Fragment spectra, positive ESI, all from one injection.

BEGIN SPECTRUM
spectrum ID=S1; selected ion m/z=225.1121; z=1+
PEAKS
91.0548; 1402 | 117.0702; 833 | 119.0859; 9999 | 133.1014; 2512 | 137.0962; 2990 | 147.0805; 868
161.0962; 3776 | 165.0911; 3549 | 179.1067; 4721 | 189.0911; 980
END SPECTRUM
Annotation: Composition C12H17O4+; not identified further. tR 229 s.
Assigned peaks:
  189.0911 = C12H13O2+
  179.1067 = C11H15O2+
  165.0911 = C10H13O2+
  161.0962 = C11H13O+
  147.0805 = C10H11O+
  137.0962 = C9H13O+
  133.1014 = C10H13+
  119.0859 = C9H11+
  117.0702 = C9H9+
  91.0548 = C7H7+

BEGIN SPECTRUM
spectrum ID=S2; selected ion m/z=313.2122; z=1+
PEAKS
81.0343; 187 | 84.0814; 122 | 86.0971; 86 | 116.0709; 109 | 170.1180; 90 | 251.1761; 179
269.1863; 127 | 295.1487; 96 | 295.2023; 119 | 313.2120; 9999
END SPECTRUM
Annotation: Composition C16H29N2O4+; not identified further. tR 225 s.
Assigned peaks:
  313.2120 = C16H29N2O4+ (precursor)
  295.2023 = C16H27N2O3+
  269.1863 = C14H25N2O3+
  251.1761 = C14H23N2O2+
  170.1180 = C9H16NO2+
  116.0709 = C5H10NO2+
  86.0971 = C5H12N+
  84.0814 = C5H10N+
  81.0343 = C5H5O+

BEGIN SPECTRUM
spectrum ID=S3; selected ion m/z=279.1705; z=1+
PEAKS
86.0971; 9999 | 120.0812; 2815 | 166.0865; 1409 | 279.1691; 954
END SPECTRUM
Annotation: Composition C15H23N2O3+; not identified further. tR 227 s.
Assigned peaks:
  279.1691 = C15H23N2O3+ (precursor)
  166.0865 = C9H12NO2+
  120.0812 = C8H10N+
  86.0971 = C5H12N+

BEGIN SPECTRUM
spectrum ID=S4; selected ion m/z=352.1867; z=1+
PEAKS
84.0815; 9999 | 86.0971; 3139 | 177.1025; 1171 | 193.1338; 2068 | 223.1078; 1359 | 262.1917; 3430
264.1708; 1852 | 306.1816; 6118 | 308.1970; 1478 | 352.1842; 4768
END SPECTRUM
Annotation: Formula only (level 4): C17H25N3O5, [M+H]+. tR 229 s.
Assigned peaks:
  352.1842 = C17H26N3O5+ (precursor)
  308.1970 = C16H26N3O3+
  306.1816 = C16H24N3O3+
  264.1708 = C14H22N3O2+
  262.1917 = C15H24N3O+
  223.1078 = C11H15N2O3+
  193.1338 = C11H17N2O+
  177.1025 = C10H13N2O+
  86.0971 = C5H12N+
  84.0815 = C5H10N+

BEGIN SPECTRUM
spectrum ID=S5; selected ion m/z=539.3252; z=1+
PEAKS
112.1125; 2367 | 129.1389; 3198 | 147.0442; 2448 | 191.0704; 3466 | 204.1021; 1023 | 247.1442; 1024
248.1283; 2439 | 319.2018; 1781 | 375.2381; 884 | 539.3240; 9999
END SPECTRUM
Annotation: C30H43N4O5+; most likely C30H42N4O5 as [M+H]+. No structure assigned. tR 224 s.
Ranked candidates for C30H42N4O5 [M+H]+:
  COc1ccc(C=CC(=O)N2CCCCNCCCNC(c3ccc(O)cc3)CC(=O)NCCC2)cc1OC (in silico) 0.13
  something else 0.87
Assigned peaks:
  539.3240 = C30H43N4O5+ (precursor)
  319.2018 = C18H27N2O3+
  248.1283 = C14H18NO3+
  247.1442 = C14H19N2O2+
  204.1021 = C12H14NO2+
  191.0704 = C11H11O3+
  147.0442 = C9H7O2+
  129.1389 = C7H17N2+
  112.1125 = C7H14N+

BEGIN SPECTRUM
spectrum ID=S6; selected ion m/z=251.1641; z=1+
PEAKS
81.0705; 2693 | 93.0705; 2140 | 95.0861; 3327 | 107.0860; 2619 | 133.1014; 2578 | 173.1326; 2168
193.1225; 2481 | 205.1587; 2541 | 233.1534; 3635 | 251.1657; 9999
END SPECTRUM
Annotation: Composition C15H23O3+; not identified further. tR 228 s.
Assigned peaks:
  251.1657 = C15H23O3+ (precursor)
  233.1534 = C15H21O2+
  205.1587 = C14H21O+
  193.1225 = C12H17O2+
  173.1326 = C13H17+
  133.1014 = C10H13+
  107.0860 = C8H11+
  95.0861 = C7H11+
  93.0705 = C7H9+
  81.0705 = C6H9+

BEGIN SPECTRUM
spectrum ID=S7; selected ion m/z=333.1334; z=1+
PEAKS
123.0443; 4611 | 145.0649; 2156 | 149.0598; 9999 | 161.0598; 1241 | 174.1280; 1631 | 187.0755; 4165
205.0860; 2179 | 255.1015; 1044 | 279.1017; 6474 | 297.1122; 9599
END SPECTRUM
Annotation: Composition C18H21O6+; not identified further. tR 226 s.
Assigned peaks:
  297.1122 = C18H17O4+
  279.1017 = C18H15O3+
  255.1015 = C16H15O3+
  205.0860 = C12H13O3+
  187.0755 = C12H11O2+
  161.0598 = C10H9O2+
  149.0598 = C9H9O2+
  145.0649 = C10H9O+
  123.0443 = C7H7O2+

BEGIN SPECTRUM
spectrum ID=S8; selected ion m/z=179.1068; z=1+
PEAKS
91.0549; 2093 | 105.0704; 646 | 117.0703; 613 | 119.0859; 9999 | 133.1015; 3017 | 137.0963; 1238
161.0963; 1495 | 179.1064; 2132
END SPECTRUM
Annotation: Composition C11H15O2+; not identified further. tR 231 s.
Assigned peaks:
  179.1064 = C11H15O2+ (precursor)
  161.0963 = C11H13O+
  137.0963 = C9H13O+
  133.1015 = C10H13+
  119.0859 = C9H11+
  117.0703 = C9H9+
  105.0704 = C8H9+
  91.0549 = C7H7+

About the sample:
Source: Mus musculus
Acquired on: Q Exactive
Study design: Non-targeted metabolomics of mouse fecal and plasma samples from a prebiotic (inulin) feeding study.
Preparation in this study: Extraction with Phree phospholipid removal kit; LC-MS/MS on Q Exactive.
Material: feces
Extract: Phree phospholipid removal kit
Treatment: inulin prebiotic
Dataset: Plasma and Fecal Samples
Tags: metabolomics, plasma
